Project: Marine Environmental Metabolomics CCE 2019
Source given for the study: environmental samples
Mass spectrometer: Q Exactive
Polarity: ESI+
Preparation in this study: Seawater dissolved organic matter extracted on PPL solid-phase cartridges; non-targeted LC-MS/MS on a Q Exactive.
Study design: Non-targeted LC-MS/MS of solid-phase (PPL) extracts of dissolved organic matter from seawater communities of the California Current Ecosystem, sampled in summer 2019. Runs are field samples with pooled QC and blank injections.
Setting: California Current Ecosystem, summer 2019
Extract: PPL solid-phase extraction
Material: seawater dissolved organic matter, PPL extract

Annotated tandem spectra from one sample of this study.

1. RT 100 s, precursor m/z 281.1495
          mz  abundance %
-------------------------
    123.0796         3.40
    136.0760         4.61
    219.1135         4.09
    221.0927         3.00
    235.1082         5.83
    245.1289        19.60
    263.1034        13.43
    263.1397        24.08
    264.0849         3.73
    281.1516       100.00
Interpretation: Ion formula C14H21N2O4+; adduct and structure open.
Peak assignments: 281.1516 C14H21N2O4+ (precursor); 263.1397 C14H19N2O3+ loss of H2O; 245.1289 C14H17N2O2+ loss of 2 H2O; 235.1082 C12H15N2O3+ loss of C2H6O; 221.0927 C11H13N2O3+ loss of C3H8O; 219.1135 C12H15N2O2+ loss of C2H6O2; 136.0760 C8H10NO+ loss of C6H11NO3

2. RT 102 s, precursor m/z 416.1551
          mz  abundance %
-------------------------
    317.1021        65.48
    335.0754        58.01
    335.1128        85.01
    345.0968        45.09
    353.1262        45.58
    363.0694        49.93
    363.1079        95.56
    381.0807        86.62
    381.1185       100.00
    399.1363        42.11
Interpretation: Ion C18H26NO10+, likely [M+NH4]+ of C18H22O10; structure open.
Peak assignments: 381.1185 C18H21O9+ loss of H2O + NH3; 363.1079 C18H19O8+ loss of 2 H2O + NH3; 345.0968 C18H17O7+ loss of H9NO3; 335.1128 C17H19O7+ loss of CH7NO3; 317.1021 C17H17O6+ loss of CH9NO4

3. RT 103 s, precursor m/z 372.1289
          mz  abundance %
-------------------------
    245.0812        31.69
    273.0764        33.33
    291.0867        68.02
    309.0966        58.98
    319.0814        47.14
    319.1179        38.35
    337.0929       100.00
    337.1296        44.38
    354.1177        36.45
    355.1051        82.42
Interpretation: Ion formula C16H22NO9+; adduct and structure open.
Peak assignments: 337.0929 C16H17O8+ loss of H2O + NH3; 319.0814 C16H15O7+ loss of 2 H2O + NH3; 291.0867 C15H15O6+ loss of CH7NO3; 273.0764 C15H13O5+ loss of CH9NO4; 245.0812 C14H13O4+ loss of C2H9NO5

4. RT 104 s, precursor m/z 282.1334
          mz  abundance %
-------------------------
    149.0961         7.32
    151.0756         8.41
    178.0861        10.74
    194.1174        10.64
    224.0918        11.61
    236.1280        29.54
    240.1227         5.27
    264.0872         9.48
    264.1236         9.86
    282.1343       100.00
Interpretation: Ion C14H20NO5+, likely [M+H]+ of C14H19NO5; structure open. Likely class: Carboxylic acids and derivatives.
Peak assignments: 282.1343 C14H20NO5+ (precursor); 264.1236 C14H18NO4+ loss of H2O; 240.1227 C12H18NO4+ loss of C2H2O; 236.1280 C13H18NO3+ loss of CH2O2; 224.0918 C11H14NO4+ loss of C3H6O; 194.1174 C11H16NO2+ loss of C3H4O3; 178.0861 C10H12NO2+ loss of C4H8O3; 151.0756 C9H11O2+ loss of C5H9NO3; 149.0961 C10H13O+ loss of C4H7NO4
Ranked candidates for C14H19NO5 [M+H]+: CC(=O)C=CC=C(C)C1CNC(C(=O)O)C1CC(=O)O (in silico) (0.22); other (0.78)

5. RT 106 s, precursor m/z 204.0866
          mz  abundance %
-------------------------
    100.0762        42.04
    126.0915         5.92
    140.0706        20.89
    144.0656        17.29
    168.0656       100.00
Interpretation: Ion C8H14NO5+, likely [M+H]+ of C8H13NO5; structure open.
Peak assignments: 168.0656 C8H10NO3+ loss of 2 H2O; 144.0656 C6H10NO3+ loss of C2H4O2; 140.0706 C7H10NO2+ loss of CH2O2 + H2O; 126.0915 C7H12NO+ loss of CH2O4; 100.0762 C5H10NO+ loss of C3H4O4
Ranked candidates for C8H13NO5 [M+H]+: N2-Acetyl-aminoadipate, CC(=O)NC(CCCC(=O)O)C(=O)O (0.11); other (0.89)
